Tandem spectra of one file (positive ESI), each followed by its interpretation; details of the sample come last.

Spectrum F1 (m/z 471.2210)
471.2197	926 <C22H32N4NaO6+ precursor>,
325.1554	61,
324.1525	850 <C13H23N3NaO5+ loss of C9H9NO>,
278.1471	236 <C12H21N3NaO3+ loss of C10H11NO3>,
211.0688	1000 <C7H12N2NaO4+>,
193.0584	79 <C7H10N2NaO3+>,
165.0642	60 <C6H10N2NaO2+>,
144.1019	424 <C7H14NO2+>,
86.0966	69 <C5H12N+>,
84.0809	60 <C5H10N+>
Annotation?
Ion C22H32N4NaO6+, likely [M+Na]+ of C22H32N4O6; structure open. It comes off at 3.6 min.

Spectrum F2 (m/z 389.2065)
389.2050	174 <C21H29N2O5+ precursor>,
343.2016	140 <C20H27N2O3+ loss of CH2O2>,
188.0704	1000 <C11H10NO2+>,
146.0600	450 <C9H8NO+>,
144.0807	82 <C10H10N+>,
132.1017	86,
132.0806	357 <C9H10N+>,
120.0809	128,
86.0965	193 <C5H12N+>,
84.0810	90
Which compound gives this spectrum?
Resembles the [M+H]+ spectrum of a known compound (CCC(C)C(NC(Cc1c[nH]c2ccccc12)C(=O)O)C(=O)O, m/z 319.1652); the precursor differs by +C4H6O. That gives C21H28N2O5 ([M+H]+). The formula is firmer than the structure. It comes off at 3.5 min.

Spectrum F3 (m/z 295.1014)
145.0495	200 <C6H9O4+ loss of C5H10O5>,
133.0495	384 <C5H9O4+ loss of C6H10O5>,
127.0389	250 <C6H7O3+ loss of C5H12O6>,
115.0389	332 <C5H7O3+ loss of C6H12O6>,
97.0284	440 <C5H5O2+ loss of C6H14O7>,
85.0285	1000 <C4H5O2+>,
73.0286	443 <C3H5O2+>,
69.0338	252 <C4H5O+>,
57.0339	244 <C3H5O+>,
55.0183	123 <C3H3O+>
Annotation?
The ion is C11H19O9+. It comes off at 3.5 min.
Possible structures for C11H20O10 [M+H-H2O]+ (probability): Vicianose, OC1COC(OCC2OC(O)C(O)C(O)C2O)C(O)C1O (0.15); O=CC(O)C(O)C(O)COC1OC(CO)C(O)C(O)C1O (0.03); not listed (0.82)

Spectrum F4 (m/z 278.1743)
278.1745	120 <C16H24NO3+ precursor>,
233.1728	62,
232.1695	1000 <C15H22NO+ loss of CH2O2>,
214.1589	108 <C15H20N+ loss of CH2O2 + H2O>,
130.0651	47 <C9H8N+ loss of C7H16O3>,
120.0808	173 <C8H10N+ loss of C8H14O3>,
119.0729	50,
95.0854	29,
93.0699	31,
86.0965	34
Identity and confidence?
Ion C16H24NO3+, likely [M+H]+ of C16H23NO3; structure open. It comes off at 3.6 min.
Possible structures for C16H23NO3 [M+H]+ (probability): CCCCCC(=O)CNC(Cc1ccccc1)C(=O)O (in silico) (0.18); not listed (0.82)

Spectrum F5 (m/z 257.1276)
257.1281	776 <C15H17N2O2+ precursor>,
239.1795	71,
212.2012	139,
196.1696	186,
158.0599	202 <C10H8NO+ loss of C5H9NO>,
146.0601	229 <C9H8NO+ loss of C6H9NO>,
145.1006	99 <C11H13+ loss of C4H4N2O2>,
144.1020	86,
88.0393	228 <C3H6NO2+ loss of C12H11N>,
84.0809	1000 <C5H10N+ loss of C10H7NO2>
Identity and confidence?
The ion is C15H17N2O2+. It comes off at 3.5 min.

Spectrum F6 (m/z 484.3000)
484.3014	1000 <C24H42N3O7+ precursor>,
438.2959	230 <C23H40N3O5+ loss of CH2O2>,
158.1173	37 <C8H16NO2+>,
156.0768	251 <C6H10N3O2+>,
112.0867	54 <C5H10N3+>,
110.0712	486 <C5H8N3+>,
95.0604	97 <C5H7N2+>,
84.0808	39 <C5H10N+>,
83.0606	37 <C4H7N2+>,
70.0654	42 <C4H8N+>
What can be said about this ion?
Ion C24H42N3O7+, likely [M+H]+ of C24H41N3O7; structure open. It comes off at 3.5 min.

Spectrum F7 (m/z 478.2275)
195.1378	775 <C12H19O2+>,
184.0730	481 <C9H12O4+•>,
177.1277	256 <C12H17O+>,
145.0495	182 <C6H9O4+>,
135.1167	1000 <C10H15+>,
127.0388	529 <C6H7O3+>,
109.0283	253 <C6H5O2+>,
105.0182	524 <C3H5O4+>,
87.0077	190 <C3H3O3+>,
85.0284	659 <C4H5O2+>
Best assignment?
Precursor ion composition C21H36NO11+; no structure assigned. It comes off at 3.7 min.

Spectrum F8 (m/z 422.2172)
422.2166	175 <C22H32NO7+ precursor>,
292.2265	103 <C18H30NO2+ loss of C4H2O5>,
185.1327	72 <C14H17+>,
159.1168	89 <C12H15+>,
128.0705	1000 <C6H10NO2+>,
114.1023	94,
114.0551	86 <C5H8NO2+>,
100.0756	194 <C5H10NO+>,
84.0809	182 <C5H10N+>,
70.0656	59 <C4H8N+>
Which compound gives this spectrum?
The ion is C22H32NO7+. It comes off at 3.4 min.

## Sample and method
Source given for the study: C57BL/6N
Mass spectrometer: Q Exactive
Run details: extract: methanol-water (1:1); material: control food; latitude and longitude as deposited: 42.06 N, 87.67 W; time: pre sleep deprivation; method: C18 reverse phase, positive mode, Q Exactive
Study: ONR Primary - Stool
